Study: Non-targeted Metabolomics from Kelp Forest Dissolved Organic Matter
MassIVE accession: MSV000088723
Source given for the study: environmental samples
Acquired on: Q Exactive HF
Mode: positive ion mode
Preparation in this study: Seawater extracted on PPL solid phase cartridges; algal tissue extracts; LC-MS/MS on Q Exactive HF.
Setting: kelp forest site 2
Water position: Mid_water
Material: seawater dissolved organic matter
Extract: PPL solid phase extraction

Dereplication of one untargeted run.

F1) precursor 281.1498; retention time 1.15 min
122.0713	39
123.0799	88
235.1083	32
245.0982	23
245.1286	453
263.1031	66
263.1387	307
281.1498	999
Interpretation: Ion formula C14H21N2O4+; adduct and structure open.
Assigned peaks: m/z 281.1498 precursor | m/z 263.1387 C14H19N2O3+ loss of H2O | m/z 245.1286 C14H17N2O2+ loss of 2 H2O | m/z 235.1083 C12H15N2O3+ loss of C2H6O | m/z 123.0799 C8H11O+ loss of C6H10N2O3

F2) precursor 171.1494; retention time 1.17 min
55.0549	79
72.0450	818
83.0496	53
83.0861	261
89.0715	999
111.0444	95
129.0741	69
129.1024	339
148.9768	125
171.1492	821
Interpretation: C9H19N2O+; most likely C9H18N2O as [M+H]+. No structure assigned.
Assigned peaks: m/z 171.1492 precursor | m/z 129.1024 C6H13N2O+ loss of C3H6 | m/z 89.0715 C3H9N2O+ loss of C6H10 | m/z 83.0861 C6H11+ loss of C3H8N2O | m/z 83.0496 C5H7O+ loss of C4H12N2 | m/z 72.0450 C3H6NO+ loss of C6H13N | m/z 55.0549 C4H7+ loss of C5H12N2O
Chance of each structure for C9H18N2O [M+H]+: 3-Cyclohexyl-1,1-dimethylurea, CN(C)C(=O)NC1CCCCC1: 13% | something else: 87%

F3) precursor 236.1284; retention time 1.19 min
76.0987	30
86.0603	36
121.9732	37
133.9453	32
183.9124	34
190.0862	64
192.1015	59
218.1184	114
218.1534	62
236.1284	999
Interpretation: Ion formula C13H18NO3+; adduct and structure open.
Assigned peaks: m/z 236.1284 precursor | m/z 218.1184 C13H16NO2+ loss of H2O | m/z 192.1015 C11H14NO2+ loss of C2H4O | m/z 190.0862 C11H12NO2+ loss of C2H6O | m/z 86.0603 C4H8NO+ loss of C9H10O2

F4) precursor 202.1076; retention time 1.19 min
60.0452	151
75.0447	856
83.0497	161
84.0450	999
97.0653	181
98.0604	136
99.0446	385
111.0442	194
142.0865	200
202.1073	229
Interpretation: Ion formula C9H16NO4+; adduct and structure open.
Assigned peaks: m/z 202.1073 precursor | m/z 142.0865 C7H12NO2+ loss of C2H4O2 | m/z 111.0442 C6H7O2+ loss of C3H9NO2 | m/z 99.0446 C5H7O2+ loss of C4H9NO2 | m/z 98.0604 C5H8NO+ loss of C4H8O3 | m/z 97.0653 C6H9O+ loss of C3H7NO3 | m/z 84.0450 C4H6NO+ loss of C5H10O3 | m/z 83.0497 C5H7O+ loss of C4H9NO3 | m/z 75.0447 C3H7O2+ loss of C6H9NO2 | m/z 60.0452 C2H6NO+ loss of C7H10O3

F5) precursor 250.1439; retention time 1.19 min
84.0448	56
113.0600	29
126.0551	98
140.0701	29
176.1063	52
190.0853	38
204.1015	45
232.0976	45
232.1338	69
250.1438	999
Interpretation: Ion formula C14H20NO3+; adduct and structure open.
Assigned peaks: m/z 250.1438 precursor | m/z 232.1338 C14H18NO2+ loss of H2O | m/z 204.1015 C12H14NO2+ loss of C2H6O | m/z 140.0701 C7H10NO2+ loss of C7H10O | m/z 126.0551 C6H8NO2+ loss of C8H12O | m/z 113.0600 C6H9O2+ loss of C8H11NO | m/z 84.0448 C4H6NO+ loss of C10H14O2

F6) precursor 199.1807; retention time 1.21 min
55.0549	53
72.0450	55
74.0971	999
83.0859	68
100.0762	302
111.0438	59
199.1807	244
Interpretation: C11H23N2O+; most likely C11H22N2O as [M+H]+. No structure assigned. Likely class: Organic carbonic acids and derivatives.
Assigned peaks: m/z 199.1807 precursor | m/z 100.0762 C5H10NO+ loss of C6H13N | m/z 83.0859 C6H11+ loss of C5H12N2O | m/z 74.0971 C4H12N+ loss of C7H11NO | m/z 72.0450 C3H6NO+ loss of C8H17N | m/z 55.0549 C4H7+ loss of C7H16N2O
Chance of each structure for C11H22N2O [M+H]+: 3-cyclohexyl-1,1-diethylurea, CCN(CC)C(=O)NC1CCCCC1: 20% | something else: 80%

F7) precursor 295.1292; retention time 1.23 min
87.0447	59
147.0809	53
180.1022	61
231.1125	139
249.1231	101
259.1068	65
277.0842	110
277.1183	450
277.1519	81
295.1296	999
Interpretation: Ion formula C14H19N2O5+; adduct and structure open.
Assigned peaks: m/z 295.1296 precursor | m/z 277.1183 C14H17N2O4+ loss of H2O | m/z 249.1231 C13H17N2O3+ loss of CH2O2 | m/z 231.1125 C13H15N2O2+ loss of CH2O2 + H2O | m/z 180.1022 C10H14NO2+ loss of C4H5NO3 | m/z 147.0809 C10H11O+ loss of C4H8N2O4 | m/z 87.0447 C4H7O2+

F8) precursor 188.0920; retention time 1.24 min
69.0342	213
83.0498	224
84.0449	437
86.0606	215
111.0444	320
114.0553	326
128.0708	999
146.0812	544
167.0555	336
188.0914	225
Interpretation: Ion formula C8H14NO4+; adduct and structure open. Likely class: Organooxygen compounds.
Assigned peaks: m/z 188.0914 precursor | m/z 146.0812 C6H12NO3+ loss of C2H2O | m/z 128.0708 C6H10NO2+ loss of C2H4O2 | m/z 114.0553 C5H8NO2+ loss of C3H6O2 | m/z 111.0444 C6H7O2+ loss of C2H7NO2 | m/z 86.0606 C4H8NO+ loss of C4H6O3 | m/z 84.0449 C4H6NO+ loss of C4H8O3 | m/z 83.0498 C5H7O+ loss of C3H7NO3 | m/z 69.0342 C4H5O+ loss of C4H9NO3

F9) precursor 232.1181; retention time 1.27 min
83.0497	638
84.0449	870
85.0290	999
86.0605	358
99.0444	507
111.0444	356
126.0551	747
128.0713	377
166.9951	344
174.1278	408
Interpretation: Ion formula C10H18NO5+; adduct and structure open.
Assigned peaks: m/z 128.0713 C6H10NO2+ loss of C4H8O3 | m/z 126.0551 C6H8NO2+ loss of C4H10O3 | m/z 111.0444 C6H7O2+ loss of C4H11NO3 | m/z 99.0444 C5H7O2+ loss of C5H11NO3 | m/z 86.0605 C4H8NO+ loss of C6H10O4 | m/z 85.0290 C4H5O2+ loss of C6H13NO3 | m/z 84.0449 C4H6NO+ loss of C6H12O4 | m/z 83.0497 C5H7O+ loss of C5H11NO4

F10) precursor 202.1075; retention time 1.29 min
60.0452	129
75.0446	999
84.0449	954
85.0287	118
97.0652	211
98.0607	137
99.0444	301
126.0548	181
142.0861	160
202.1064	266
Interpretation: Ion formula C9H16NO4+; adduct and structure open.
Assigned peaks: m/z 202.1064 precursor | m/z 142.0861 C7H12NO2+ loss of C2H4O2 | m/z 126.0548 C6H8NO2+ loss of C3H8O2 | m/z 99.0444 C5H7O2+ loss of C4H9NO2 | m/z 98.0607 C5H8NO+ loss of C4H8O3 | m/z 97.0652 C6H9O+ loss of C3H7NO3 | m/z 85.0287 C4H5O2+ loss of C5H11NO2 | m/z 84.0449 C4H6NO+ loss of C5H10O3 | m/z 75.0446 C3H7O2+ loss of C6H9NO2 | m/z 60.0452 C2H6NO+ loss of C7H10O3

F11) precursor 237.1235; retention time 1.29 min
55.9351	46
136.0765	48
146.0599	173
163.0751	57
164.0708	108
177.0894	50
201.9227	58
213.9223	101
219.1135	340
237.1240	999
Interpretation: Ion formula C12H17N2O3+; adduct and structure open.
Assigned peaks: m/z 237.1240 precursor | m/z 219.1135 C12H15N2O2+ loss of H2O | m/z 164.0708 C9H10NO2+ loss of C3H7NO | m/z 163.0751 C10H11O2+ loss of C2H6N2O | m/z 146.0599 C9H8NO+ loss of C3H9NO2 | m/z 136.0765 C8H10NO+ loss of C4H7NO2

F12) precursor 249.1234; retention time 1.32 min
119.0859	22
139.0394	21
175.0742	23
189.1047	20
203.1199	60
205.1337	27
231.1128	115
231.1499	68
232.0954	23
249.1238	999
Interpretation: Ion formula C13H17N2O3+; adduct and structure open.
Assigned peaks: m/z 249.1238 precursor | m/z 231.1128 C13H15N2O2+ loss of H2O | m/z 205.1337 C12H17N2O+ loss of CO2 | m/z 139.0394 C7H7O3+ loss of C6H10N2 | m/z 119.0859 C9H11+ loss of C4H6N2O3

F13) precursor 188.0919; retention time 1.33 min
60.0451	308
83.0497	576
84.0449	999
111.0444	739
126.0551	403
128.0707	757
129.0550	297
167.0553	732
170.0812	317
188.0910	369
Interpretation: Ion formula C8H14NO4+; adduct and structure open. Likely class: Organooxygen compounds.
Assigned peaks: m/z 188.0910 precursor | m/z 170.0812 C8H12NO3+ loss of H2O | m/z 129.0550 C6H9O3+ loss of C2H5NO | m/z 128.0707 C6H10NO2+ loss of C2H4O2 | m/z 126.0551 C6H8NO2+ loss of C2H6O2 | m/z 111.0444 C6H7O2+ loss of C2H7NO2 | m/z 84.0449 C4H6NO+ loss of C4H8O3 | m/z 83.0497 C5H7O+ loss of C3H7NO3 | m/z 60.0451 C2H6NO+ loss of C6H8O3

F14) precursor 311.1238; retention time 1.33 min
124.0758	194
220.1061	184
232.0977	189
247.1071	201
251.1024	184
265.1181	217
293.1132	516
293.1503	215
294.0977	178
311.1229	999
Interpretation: Ion formula C14H19N2O6+; adduct and structure open.
Assigned peaks: m/z 311.1229 precursor | m/z 294.0977 C14H16NO6+ loss of NH3 | m/z 293.1132 C14H17N2O5+ loss of H2O | m/z 265.1181 C13H17N2O4+ loss of CH2O2 | m/z 251.1024 C12H15N2O4+ loss of C2H4O2 | m/z 232.0977 C13H14NO3+ loss of CH5NO3 | m/z 124.0758 C7H10NO+ loss of C7H9NO5
Chance of each structure for C14H18N2O6 [M+H]+: NC(=O)CCC(NC(Cc1ccc(O)cc1)C(=O)O)C(=O)O: 8% | O=C(O)CCCCN=CC=C1C=C(C(=O)O)NC(C(=O)O)C1: 4% | Valine-betaxanthin, CC(C)C(N=CC=C1C=C(C(=O)O)NC(C(=O)O)C1)C(=O)O: 4% | something else: 84%

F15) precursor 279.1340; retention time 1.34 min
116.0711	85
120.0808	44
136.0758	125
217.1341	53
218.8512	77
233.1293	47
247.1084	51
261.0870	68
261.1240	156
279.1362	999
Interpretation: C14H19N2O4+; most likely C14H18N2O4 as [M+H]+. No structure assigned.
Assigned peaks: m/z 279.1362 precursor | m/z 261.1240 C14H17N2O3+ loss of H2O | m/z 247.1084 C13H15N2O3+ loss of CH4O | m/z 233.1293 C13H17N2O2+ loss of CH2O2 | m/z 217.1341 C13H17N2O+ loss of CH2O3 | m/z 136.0758 C8H10NO+ loss of C6H9NO3 | m/z 120.0808 C8H10N+ loss of C6H9NO4 | m/z 116.0711 C5H10NO2+ loss of C9H9NO2
Chance of each structure for C14H18N2O4 [M+H]+: tyrosyl-proline, NC(Cc1ccc(O)cc1)C(=O)N1CCCC1C(=O)O: 18% | something else: 82%

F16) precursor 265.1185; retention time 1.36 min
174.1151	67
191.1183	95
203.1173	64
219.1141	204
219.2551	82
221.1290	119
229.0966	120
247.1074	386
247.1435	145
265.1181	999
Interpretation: Ion formula C13H17N2O4+; adduct and structure open.
Assigned peaks: m/z 265.1181 precursor | m/z 247.1074 C13H15N2O3+ loss of H2O | m/z 221.1290 C12H17N2O2+ loss of CO2 | m/z 219.1141 C12H15N2O2+ loss of CH2O2 | m/z 191.1183 C11H15N2O+ loss of C2H2O3 | m/z 174.1151 C11H14N2+•

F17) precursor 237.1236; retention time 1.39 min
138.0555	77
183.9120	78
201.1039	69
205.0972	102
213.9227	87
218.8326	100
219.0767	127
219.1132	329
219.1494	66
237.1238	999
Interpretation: Ion formula C12H17N2O3+; adduct and structure open.
Assigned peaks: m/z 237.1238 precursor | m/z 219.1132 C12H15N2O2+ loss of H2O | m/z 205.0972 C11H13N2O2+ loss of CH4O | m/z 138.0555 C7H8NO2+ loss of C5H9NO

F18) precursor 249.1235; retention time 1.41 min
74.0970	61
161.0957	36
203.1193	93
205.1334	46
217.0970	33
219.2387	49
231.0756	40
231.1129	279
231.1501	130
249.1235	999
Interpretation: Ion formula C13H17N2O3+; adduct and structure open.
Assigned peaks: m/z 249.1235 precursor | m/z 231.1129 C13H15N2O2+ loss of H2O | m/z 217.0970 C12H13N2O2+ loss of CH4O | m/z 205.1334 C12H17N2O+ loss of CO2 | m/z 203.1193 C12H15N2O+ loss of CH2O2 | m/z 161.0957 C11H13O+ loss of C2H4N2O2 | m/z 74.0970 C4H12N+ loss of C9H5NO3

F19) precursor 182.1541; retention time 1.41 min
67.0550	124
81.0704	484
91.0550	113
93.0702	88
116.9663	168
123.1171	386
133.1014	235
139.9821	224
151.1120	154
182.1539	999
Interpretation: Ion formula C11H20NO+; adduct and structure open.
Assigned peaks: m/z 182.1539 precursor | m/z 151.1120 C10H15O+ loss of CH5N | m/z 133.1014 C10H13+ loss of CH7NO | m/z 123.1171 C9H15+ loss of C2H5NO | m/z 93.0702 C7H9+ loss of C4H11NO | m/z 91.0550 C7H7+ loss of C4H13NO | m/z 81.0704 C6H9+ loss of C5H11NO | m/z 67.0550 C5H7+ loss of C6H13NO

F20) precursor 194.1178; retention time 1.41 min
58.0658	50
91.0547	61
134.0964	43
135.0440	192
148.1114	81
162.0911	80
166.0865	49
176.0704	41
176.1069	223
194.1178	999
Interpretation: Ion formula C11H16NO2+; adduct and structure open.
Assigned peaks: m/z 194.1178 precursor | m/z 176.1069 C11H14NO+ loss of H2O | m/z 166.0865 C9H12NO2+ loss of C2H4 | m/z 162.0911 C10H12NO+ loss of CH4O | m/z 135.0440 C8H7O2+ loss of C3H9N | m/z 134.0964 C9H12N+ loss of C2H4O2 | m/z 91.0547 C7H7+ loss of C4H9NO2 | m/z 58.0658 C3H8N+ loss of C8H8O2

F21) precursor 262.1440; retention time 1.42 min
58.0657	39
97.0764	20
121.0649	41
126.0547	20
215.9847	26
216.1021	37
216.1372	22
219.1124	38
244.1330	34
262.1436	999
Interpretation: Ion formula C15H20NO3+; adduct and structure open.
Assigned peaks: m/z 262.1436 precursor | m/z 244.1330 C15H18NO2+ loss of H2O | m/z 216.1021 C13H14NO2+ loss of C2H6O | m/z 126.0547 C6H8NO2+ loss of C9H12O | m/z 121.0649 C8H9O+ loss of C7H11NO2 | m/z 58.0657 C3H8N+
Chance of each structure for C15H19NO3 [M+H]+: CCN(CC)c1ccc2c(C)c(CO)c(=O)oc2c1: 5% | Cc1cc(C)c2oc(=O)cc(CN(C)CCO)c2c1: 5% | something else: 90%

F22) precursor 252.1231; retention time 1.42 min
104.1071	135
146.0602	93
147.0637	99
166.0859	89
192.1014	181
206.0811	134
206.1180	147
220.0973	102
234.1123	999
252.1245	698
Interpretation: C13H18NO4+; most likely C13H17NO4 as [M+H]+. No structure assigned.
Assigned peaks: m/z 252.1245 precursor | m/z 234.1123 C13H16NO3+ loss of H2O | m/z 220.0973 C12H14NO3+ loss of CH4O | m/z 206.1180 C12H16NO2+ loss of CH2O2 | m/z 206.0811 C11H12NO3+ loss of C2H6O | m/z 192.1014 C11H14NO2+ loss of C2H4O2 | m/z 166.0859 C9H12NO2+ loss of C4H6O2 | m/z 146.0602 C9H8NO+ loss of C4H10O3 | m/z 104.1071 C5H14NO+ loss of C8H4O3

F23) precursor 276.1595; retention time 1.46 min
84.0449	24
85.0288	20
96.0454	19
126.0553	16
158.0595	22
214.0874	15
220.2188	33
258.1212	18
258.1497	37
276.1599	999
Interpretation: Ion formula C16H22NO3+; adduct and structure open.
Assigned peaks: m/z 276.1599 precursor | m/z 258.1497 C16H20NO2+ loss of H2O | m/z 214.0874 C13H12NO2+ loss of C3H10O | m/z 158.0595 C10H8NO+ loss of C6H14O2 | m/z 126.0553 C6H8NO2+ loss of C10H14O | m/z 96.0454 C5H6NO+ loss of C11H16O2 | m/z 85.0288 C4H5O2+ loss of C12H17NO | m/z 84.0449 C4H6NO+ loss of C12H16O2
Chance of each structure for C16H21NO3 [M+H]+: 1-(2-adamantylmethyl)-2-oxo-3H-pyrrole-4-carboxylic acid, O=C(O)C1=CN(CC2C3CC4CC(C3)CC2C4)C(=O)C1: 17% | Annotine, CC12CC34C5CCCN3CC=CC4(O)C1CC5OC2=O: 3% | something else: 80%

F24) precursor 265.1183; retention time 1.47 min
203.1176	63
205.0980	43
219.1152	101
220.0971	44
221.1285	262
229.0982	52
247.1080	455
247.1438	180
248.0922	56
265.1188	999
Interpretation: Ion formula C13H17N2O4+; adduct and structure open.
Assigned peaks: m/z 265.1188 precursor | m/z 248.0922 C13H14NO4+ loss of NH3 | m/z 247.1080 C13H15N2O3+ loss of H2O | m/z 229.0982 C13H13N2O2+ loss of 2 H2O | m/z 221.1285 C12H17N2O2+ loss of CO2 | m/z 220.0971 C12H14NO3+ loss of CH3NO | m/z 205.0980 C11H13N2O2+ loss of C2H4O2 | m/z 203.1176 C12H15N2O+ loss of CH2O3

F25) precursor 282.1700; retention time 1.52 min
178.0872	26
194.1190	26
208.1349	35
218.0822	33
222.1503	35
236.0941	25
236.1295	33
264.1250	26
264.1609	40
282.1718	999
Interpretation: Ion formula C15H24NO4+; adduct and structure open.
Assigned peaks: m/z 282.1718 precursor | m/z 264.1609 C15H22NO3+ loss of H2O | m/z 236.1295 C13H18NO3+ loss of C2H6O | m/z 222.1503 C13H20NO2+ loss of C2H4O2 | m/z 194.1190 C11H16NO2+ loss of C4H8O2 | m/z 178.0872 C10H12NO2+ loss of C5H12O2
Chance of each structure for C15H23NO4 [M+H]+: CCOC(=O)C1=C(C)NC(C)=C(C(=O)OCC)C1CC: 7% | CC1CCC2CC(=O)N(C)C3OC4(C)CCC1C23OO4: 5% | 11-azaartemisinin, CC1CCC2C(C)C(O)=NC3OC4(C)CCC1C32OO4: 5% | something else: 83%

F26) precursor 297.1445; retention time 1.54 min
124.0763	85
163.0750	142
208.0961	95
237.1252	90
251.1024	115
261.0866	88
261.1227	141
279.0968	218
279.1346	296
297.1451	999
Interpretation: Ion formula C14H21N2O5+; adduct and structure open.
Assigned peaks: m/z 297.1451 precursor | m/z 279.1346 C14H19N2O4+ loss of H2O | m/z 251.1024 C12H15N2O4+ loss of C2H6O | m/z 163.0750 C10H11O2+ loss of C4H10N2O3 | m/z 124.0763 C7H10NO+ loss of C7H11NO4

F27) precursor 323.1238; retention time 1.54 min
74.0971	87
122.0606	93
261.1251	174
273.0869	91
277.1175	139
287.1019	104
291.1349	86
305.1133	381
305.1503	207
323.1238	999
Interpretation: Ion formula C15H19N2O6+; adduct and structure open.
Assigned peaks: m/z 323.1238 precursor | m/z 305.1133 C15H17N2O5+ loss of H2O | m/z 273.0869 C14H13N2O4+ loss of CH6O2 | m/z 122.0606 C7H8NO+ | m/z 74.0971 C4H12N+

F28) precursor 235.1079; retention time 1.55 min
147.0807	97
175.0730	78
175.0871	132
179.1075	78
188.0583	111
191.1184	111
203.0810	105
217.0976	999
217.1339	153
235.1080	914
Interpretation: Ion formula C12H15N2O3+; adduct and structure open.
Assigned peaks: m/z 235.1080 precursor | m/z 217.0976 C12H13N2O2+ loss of H2O | m/z 203.0810 C11H11N2O2+ loss of CH4O | m/z 191.1184 C11H15N2O+ loss of CO2 | m/z 188.0583 C10H8N2O2+• | m/z 179.1075 C11H15O2+ loss of CN2O | m/z 175.0871 C10H11N2O+ loss of C2H4O2 | m/z 147.0807 C10H11O+ loss of C2H4N2O2

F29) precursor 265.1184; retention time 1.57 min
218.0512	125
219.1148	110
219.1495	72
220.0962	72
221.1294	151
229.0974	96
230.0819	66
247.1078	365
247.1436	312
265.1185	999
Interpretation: Ion formula C13H17N2O4+; adduct and structure open.
Assigned peaks: m/z 265.1185 precursor | m/z 247.1078 C13H15N2O3+ loss of H2O | m/z 230.0819 C13H12NO3+ loss of H2O + NH3 | m/z 229.0974 C13H13N2O2+ loss of 2 H2O | m/z 221.1294 C12H17N2O2+ loss of CO2

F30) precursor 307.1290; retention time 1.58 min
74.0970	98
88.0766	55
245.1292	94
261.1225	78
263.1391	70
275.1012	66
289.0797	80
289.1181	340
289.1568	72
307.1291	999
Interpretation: Ion formula C15H19N2O5+; adduct and structure open.
Assigned peaks: m/z 307.1291 precursor | m/z 289.1181 C15H17N2O4+ loss of H2O | m/z 263.1391 C14H19N2O3+ loss of CO2 | m/z 245.1292 C14H17N2O2+ loss of CH2O3 | m/z 88.0766 C4H10NO+ | m/z 74.0970 C4H12N+

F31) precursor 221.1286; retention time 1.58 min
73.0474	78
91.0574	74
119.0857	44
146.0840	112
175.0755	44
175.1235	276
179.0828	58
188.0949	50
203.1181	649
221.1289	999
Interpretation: Ion formula C12H17N2O2+; adduct and structure open.
Assigned peaks: m/z 221.1289 precursor | m/z 203.1181 C12H15N2O+ loss of H2O | m/z 179.0828 C9H11N2O2+ loss of C3H6 | m/z 175.1235 C11H15N2+ loss of CH2O2 | m/z 175.0755 C11H11O2+ loss of CH6N2 | m/z 146.0840 C9H10N2+• | m/z 119.0857 C9H11+ loss of C3H6N2O2

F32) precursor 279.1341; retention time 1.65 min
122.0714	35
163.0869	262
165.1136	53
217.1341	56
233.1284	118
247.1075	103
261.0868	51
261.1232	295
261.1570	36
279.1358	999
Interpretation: Ion formula C14H19N2O4+; adduct and structure open.
Assigned peaks: m/z 279.1358 precursor | m/z 261.1232 C14H17N2O3+ loss of H2O | m/z 247.1075 C13H15N2O3+ loss of CH4O | m/z 233.1284 C13H17N2O2+ loss of CH2O2 | m/z 217.1341 C13H17N2O+ loss of CH2O3 | m/z 163.0869 C9H11N2O+ loss of C5H8O3

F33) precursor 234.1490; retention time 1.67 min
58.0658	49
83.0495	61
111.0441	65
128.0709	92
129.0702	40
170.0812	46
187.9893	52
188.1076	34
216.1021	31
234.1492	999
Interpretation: Ion formula C14H20NO2+; adduct and structure open.
Assigned peaks: m/z 234.1492 precursor | m/z 188.1076 C12H14NO+ loss of C2H6O | m/z 129.0702 C10H9+ loss of C4H11NO2 | m/z 128.0709 C6H10NO2+ loss of C8H10 | m/z 111.0441 C6H7O2+ loss of C8H13N | m/z 83.0495 C5H7O+ loss of C9H13NO | m/z 58.0658 C3H8N+ loss of C11H12O2

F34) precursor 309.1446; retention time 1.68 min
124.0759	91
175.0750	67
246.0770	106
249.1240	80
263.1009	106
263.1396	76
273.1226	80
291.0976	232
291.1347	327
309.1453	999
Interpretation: Ion formula C15H21N2O5+; adduct and structure open.
Assigned peaks: m/z 309.1453 precursor | m/z 291.1347 C15H19N2O4+ loss of H2O | m/z 263.1396 C14H19N2O3+ loss of CH2O2 | m/z 249.1240 C13H17N2O3+ loss of C2H4O2 | m/z 246.0770 C13H12NO4+ loss of C2H9NO | m/z 175.0750 C11H11O2+ loss of C4H10N2O3 | m/z 124.0759 C7H10NO+ loss of C8H11NO4

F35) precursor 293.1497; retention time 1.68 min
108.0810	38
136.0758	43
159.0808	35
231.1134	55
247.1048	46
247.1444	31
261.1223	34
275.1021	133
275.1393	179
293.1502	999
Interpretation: Ion formula C15H21N2O4+; adduct and structure open.
Assigned peaks: m/z 293.1502 precursor | m/z 275.1393 C15H19N2O3+ loss of H2O | m/z 247.1444 C14H19N2O2+ loss of CH2O2 | m/z 231.1134 C13H15N2O2+ loss of C2H6O2 | m/z 159.0808 C11H11O+ loss of C4H10N2O3 | m/z 136.0758 C8H10NO+ loss of C7H11NO3 | m/z 108.0810 C7H10N+ loss of C8H11NO4

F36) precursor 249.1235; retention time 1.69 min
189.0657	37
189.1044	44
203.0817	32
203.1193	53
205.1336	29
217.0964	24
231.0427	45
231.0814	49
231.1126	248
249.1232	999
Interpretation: Ion formula C13H17N2O3+; adduct and structure open.
Assigned peaks: m/z 249.1232 precursor | m/z 231.1126 C13H15N2O2+ loss of H2O | m/z 205.1336 C12H17N2O+ loss of CO2 | m/z 203.1193 C12H15N2O+ loss of CH2O2 | m/z 203.0817 C11H11N2O2+ loss of C2H6O | m/z 189.0657 C10H9N2O2+ loss of C3H8O

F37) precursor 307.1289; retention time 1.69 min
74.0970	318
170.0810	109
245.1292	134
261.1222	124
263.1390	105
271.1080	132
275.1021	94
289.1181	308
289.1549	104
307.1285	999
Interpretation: Ion formula C15H19N2O5+; adduct and structure open.
Assigned peaks: m/z 307.1285 precursor | m/z 289.1181 C15H17N2O4+ loss of H2O | m/z 271.1080 C15H15N2O3+ loss of 2 H2O | m/z 263.1390 C14H19N2O3+ loss of CO2 | m/z 245.1292 C14H17N2O2+ loss of CH2O3 | m/z 170.0810 C8H12NO3+ loss of C7H7NO2 | m/z 74.0970 C4H12N+

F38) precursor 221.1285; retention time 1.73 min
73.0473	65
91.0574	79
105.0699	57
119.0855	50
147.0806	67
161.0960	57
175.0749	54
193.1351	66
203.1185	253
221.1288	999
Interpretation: Ion formula C12H17N2O2+; adduct and structure open.
Assigned peaks: m/z 221.1288 precursor | m/z 203.1185 C12H15N2O+ loss of H2O | m/z 175.0749 C11H11O2+ loss of CH6N2 | m/z 161.0960 C11H13O+ loss of CH4N2O | m/z 147.0806 C10H11O+ loss of C2H6N2O | m/z 119.0855 C9H11+ loss of C3H6N2O2 | m/z 105.0699 C8H9+ loss of C4H8N2O2
